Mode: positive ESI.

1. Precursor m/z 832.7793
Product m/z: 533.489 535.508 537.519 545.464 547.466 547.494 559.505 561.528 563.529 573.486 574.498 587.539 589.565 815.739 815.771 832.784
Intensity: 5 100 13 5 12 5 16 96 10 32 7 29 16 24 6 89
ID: Assigned ions: 561.528 C37H69O3+, 535.508 C35H67O3+. Ion formula C53H102NO5+; adduct and structure open. Class: Glycerolipids. Estimated probability 0.98. RT 629 s.

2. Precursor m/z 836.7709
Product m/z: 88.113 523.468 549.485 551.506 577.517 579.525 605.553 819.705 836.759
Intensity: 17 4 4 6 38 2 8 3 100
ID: Peaks explained: 605.553 C39H73O4+, 577.517 C37H69O4+, 551.506 C35H67O4+. Ion formula C52H102NO6+; adduct and structure open. Class: Glycerolipids. Estimated probability 0.99. RT 587 s.

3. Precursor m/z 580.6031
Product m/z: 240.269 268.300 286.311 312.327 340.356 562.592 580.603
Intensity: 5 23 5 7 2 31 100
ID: Peaks explained: 562.592 C38H76NO+, 312.327 C20H42NO+, 286.311 C18H40NO+, 268.300 C18H38N+. C38H78NO2+; most likely C38H77NO2 as [M+H]+. No structure assigned. Estimated probability 0.98. RT 506 s.
Possible structures for C38H77NO2 [M+H]+ (probability): N-[(2S,3R)-3-hydroxyoctadecan-2-yl]icosanamide, CCCCCCCCCCCCCCCCCCCC(=O)NC(C)C(O)CCCCCCCCCCCCCCC 0.29; N-(1-hydroxyoctadecan-2-yl)icosanamide, CCCCCCCCCCCCCCCCCCCC(=O)NC(CO)CCCCCCCCCCCCCCCC 0.10; not listed 0.61

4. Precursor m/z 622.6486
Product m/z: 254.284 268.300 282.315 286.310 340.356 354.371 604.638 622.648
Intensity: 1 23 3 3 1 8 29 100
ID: Main product ions: 604.638 C41H82NO+, 354.371 C23H48NO+, 286.310 C18H40NO+, 268.300 C18H38N+. C41H84NO2+; most likely C41H83NO2 as [M+H]+. No structure assigned. Estimated probability 0.99. RT 542 s.
Possible structures for C41H83NO2 [M+H]+ (probability): CCCCCCCCCCCCCCCCCCCCCCC(=O)NC(C)C(O)CCCCCCCCCCCCCCC (in silico) 0.19; not listed 0.81

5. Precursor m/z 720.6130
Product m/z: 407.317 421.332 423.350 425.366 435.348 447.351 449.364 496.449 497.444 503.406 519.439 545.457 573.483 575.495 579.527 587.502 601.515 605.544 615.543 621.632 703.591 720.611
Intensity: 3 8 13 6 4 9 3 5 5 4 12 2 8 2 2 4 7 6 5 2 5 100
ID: Fragment formulas: 519.439 C33H59O4+, 447.351 C28H47O4+, 423.350 C26H47O4+. Ion formula C44H82NO6+; adduct and structure open. Estimated probability 0.94. RT 525 s.

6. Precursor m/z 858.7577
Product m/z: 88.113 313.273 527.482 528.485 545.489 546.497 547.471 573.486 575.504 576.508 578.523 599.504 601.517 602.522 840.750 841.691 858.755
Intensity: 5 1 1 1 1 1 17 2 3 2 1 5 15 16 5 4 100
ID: Peaks explained: 840.750 C54H98NO5+, 601.517 C39H69O4+, 599.504 C39H67O4+, 575.504 C37H67O4+, 573.486 C37H65O4+, 547.471 C35H63O4+. Ion formula C54H100NO6+; adduct and structure open. Estimated probability 0.92. RT 561 s.

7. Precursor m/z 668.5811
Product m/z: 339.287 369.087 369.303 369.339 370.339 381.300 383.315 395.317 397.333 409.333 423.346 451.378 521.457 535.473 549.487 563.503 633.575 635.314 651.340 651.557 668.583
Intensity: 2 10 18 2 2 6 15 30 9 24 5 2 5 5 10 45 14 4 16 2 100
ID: Fragments: 563.503 C36H67O4+, 409.333 C25H45O4+, 395.317 C24H43O4+. Ion formula C40H78NO6+; adduct and structure open. Estimated probability 0.98. RT 512 s.

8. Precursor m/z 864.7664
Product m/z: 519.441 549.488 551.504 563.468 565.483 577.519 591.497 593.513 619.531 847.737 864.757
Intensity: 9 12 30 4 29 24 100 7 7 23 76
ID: Fragments: 591.497 C37H67O5+, 577.519 C37H69O4+, 565.483 C35H65O5+, 551.504 C35H67O4+. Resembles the [M+NH4]+ spectrum of TG 49:1 (m/z 836.7702); the precursor differs by +CO. Formula C53H98O7, [M+NH4]+. Treat the relationship as a lead only. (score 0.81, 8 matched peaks). RT 566 s.

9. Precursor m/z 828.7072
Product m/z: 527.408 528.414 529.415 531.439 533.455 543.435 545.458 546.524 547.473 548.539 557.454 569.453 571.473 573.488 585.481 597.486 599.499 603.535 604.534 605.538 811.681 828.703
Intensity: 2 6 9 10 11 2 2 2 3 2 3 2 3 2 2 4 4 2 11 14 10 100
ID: Assigned ions: 811.681 C52H91O6+, 604.534 C38H70NO4+, 533.455 C34H61O4+, 531.439 C34H59O4+. Ion formula C52H94NO6+; adduct and structure open. Estimated probability 0.99. RT 574 s.

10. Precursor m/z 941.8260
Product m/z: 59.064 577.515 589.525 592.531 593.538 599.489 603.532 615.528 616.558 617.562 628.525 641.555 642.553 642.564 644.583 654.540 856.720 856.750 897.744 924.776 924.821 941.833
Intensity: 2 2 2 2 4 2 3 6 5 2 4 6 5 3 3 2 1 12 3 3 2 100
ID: Ion formula C59H109N2O6+; adduct and structure open. Another ion of the same compound would help confirm this. Estimated probability 0.93. RT 628 s.

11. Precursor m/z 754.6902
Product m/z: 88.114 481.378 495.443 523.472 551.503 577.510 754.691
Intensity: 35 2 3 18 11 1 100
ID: Peaks explained: 551.503 C35H67O4+, 523.472 C33H63O4+, 495.443 C31H59O4+. Precursor ion composition C46H92NO6+; no structure assigned. RT 545 s.

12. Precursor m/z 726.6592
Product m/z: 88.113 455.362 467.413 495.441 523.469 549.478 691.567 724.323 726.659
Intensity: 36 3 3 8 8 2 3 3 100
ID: Fragments: 523.469 C33H63O4+, 495.441 C31H59O4+, 467.413 C29H55O4+. Ion formula C44H88NO6+; adduct and structure open. Class: Glycerolipids. Estimated probability 0.97. RT 520 s.

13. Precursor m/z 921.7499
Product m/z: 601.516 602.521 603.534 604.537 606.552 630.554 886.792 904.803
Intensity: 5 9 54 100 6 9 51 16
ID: Ion formula probably C57H102NaO7+. RT 574 s.

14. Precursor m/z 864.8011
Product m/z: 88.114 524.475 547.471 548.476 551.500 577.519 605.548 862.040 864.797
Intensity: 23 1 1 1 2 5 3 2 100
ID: Main product ions: 605.548 C39H73O4+, 577.519 C37H69O4+, 551.500 C35H67O4+. The ion is best explained as C54H106NO6+. RT 602 s.

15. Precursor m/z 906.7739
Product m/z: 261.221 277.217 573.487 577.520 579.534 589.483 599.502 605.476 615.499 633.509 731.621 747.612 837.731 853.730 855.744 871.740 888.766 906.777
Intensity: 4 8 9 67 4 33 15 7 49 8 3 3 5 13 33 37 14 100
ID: Peaks explained: 871.740 C55H99O7+, 577.520 C37H69O4+. Ion formula C55H104NO8+; adduct and structure open. Estimated probability 1.00. RT 552 s.

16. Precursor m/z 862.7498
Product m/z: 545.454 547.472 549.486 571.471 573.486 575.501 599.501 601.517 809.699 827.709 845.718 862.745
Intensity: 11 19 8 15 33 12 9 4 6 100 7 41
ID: Fragment formulas: 827.709 C53H95O6+, 573.486 C37H65O4+, 547.472 C35H63O4+. C53H100NO7+; most likely C53H96O7 as [M+NH4]+. No structure assigned. Estimated probability 0.92. RT 528 s.

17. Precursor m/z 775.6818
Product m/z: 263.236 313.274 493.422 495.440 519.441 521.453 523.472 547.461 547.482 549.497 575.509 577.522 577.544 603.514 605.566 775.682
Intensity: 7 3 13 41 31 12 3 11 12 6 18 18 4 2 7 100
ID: Main product ions: 577.522 C37H69O4+, 575.509 C37H67O4+, 519.441 C33H59O4+, 495.440 C31H59O4+, 493.422 C31H57O4+, 263.236 C18H31O+. C49H91O6+; most likely C49H90O6 as [M+H]+. No structure assigned. Estimated probability 0.93. RT 588 s.

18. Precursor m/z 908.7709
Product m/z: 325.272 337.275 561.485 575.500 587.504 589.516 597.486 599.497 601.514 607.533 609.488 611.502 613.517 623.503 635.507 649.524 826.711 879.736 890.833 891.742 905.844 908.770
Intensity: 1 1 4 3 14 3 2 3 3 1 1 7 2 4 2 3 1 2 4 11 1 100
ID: Assigned ions: 891.742 C58H99O6+, 623.503 C41H67O4+, 611.502 C40H67O4+, 587.504 C38H67O4+. Ion formula C58H102NO6+; adduct and structure open. Estimated probability 0.96. RT 599 s.

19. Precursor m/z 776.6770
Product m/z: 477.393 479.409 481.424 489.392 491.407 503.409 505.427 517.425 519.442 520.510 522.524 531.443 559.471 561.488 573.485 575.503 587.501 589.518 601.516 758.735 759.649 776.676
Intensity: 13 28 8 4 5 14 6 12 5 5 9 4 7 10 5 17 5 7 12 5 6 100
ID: Fragments: 575.503 C37H67O4+, 479.409 C30H55O4+. Ion formula C48H90NO6+; adduct and structure open. Estimated probability 0.99. RT 565 s.

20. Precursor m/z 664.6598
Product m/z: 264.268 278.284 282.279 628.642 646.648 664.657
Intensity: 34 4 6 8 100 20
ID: Fragment formulas: 646.648 C43H84NO2+, 628.642 C43H82NO+, 282.279 C18H36NO+, 278.284 C19H36N+, 264.268 C18H34N+. Cer 18:1;O2/25:0, C43H85NO3, [M+H]+; ceramide by its class-specific fragments. RT 543 s.

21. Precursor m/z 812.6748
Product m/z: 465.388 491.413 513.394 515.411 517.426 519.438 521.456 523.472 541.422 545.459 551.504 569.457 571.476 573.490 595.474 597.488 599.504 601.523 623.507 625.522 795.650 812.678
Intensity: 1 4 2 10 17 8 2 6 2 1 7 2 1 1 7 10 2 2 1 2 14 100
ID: Fragment formulas: 795.650 C51H87O6+, 597.488 C39H65O4+, 517.426 C33H57O4+, 515.411 C33H55O4+. Ion formula C51H90NO6+; adduct and structure open. Estimated probability 0.96. RT 551 s.

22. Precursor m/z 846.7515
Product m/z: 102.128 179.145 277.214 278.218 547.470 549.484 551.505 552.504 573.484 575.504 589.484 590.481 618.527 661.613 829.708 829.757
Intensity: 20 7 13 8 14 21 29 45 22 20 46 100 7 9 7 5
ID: Peaks explained: 590.481 C36H64NO5+, 589.484 C37H65O5+, 575.504 C37H67O4+, 552.504 C34H66NO4+, 551.505 C35H67O4+, 549.484 C35H65O4+. Ion formula C53H100NO6+; adduct and structure open. Estimated probability 0.97. RT 558 s.

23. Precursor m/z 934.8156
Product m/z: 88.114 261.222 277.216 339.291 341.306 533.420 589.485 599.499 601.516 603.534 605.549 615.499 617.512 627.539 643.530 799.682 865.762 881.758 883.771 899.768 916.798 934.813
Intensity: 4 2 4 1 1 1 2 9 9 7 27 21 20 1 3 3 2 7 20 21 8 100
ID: Fragments: 899.768 C57H103O7+, 605.549 C39H73O4+. Ion formula C57H108NO8+; adduct and structure open. Class: Glycerolipids. Estimated probability 0.95. RT 564 s.

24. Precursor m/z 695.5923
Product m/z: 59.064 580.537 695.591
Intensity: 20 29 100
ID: Ion formula C41H79N2O6+; adduct and structure open. Another ion of the same compound would help confirm this. Estimated probability 0.94. RT 500 s.

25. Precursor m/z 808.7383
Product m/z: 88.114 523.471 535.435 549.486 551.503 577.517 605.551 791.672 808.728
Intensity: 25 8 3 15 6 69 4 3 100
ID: Fragments: 577.517 C37H69O4+, 549.486 C35H65O4+. Ion formula C50H98NO6+; adduct and structure open. Estimated probability 0.96. RT 568 s.

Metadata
Method: positive ion mode
Run type: pooled QC
Data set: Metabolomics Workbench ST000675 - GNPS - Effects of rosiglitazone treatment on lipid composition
Tags: Metabolomics Workbench, ST000675, MS analysis
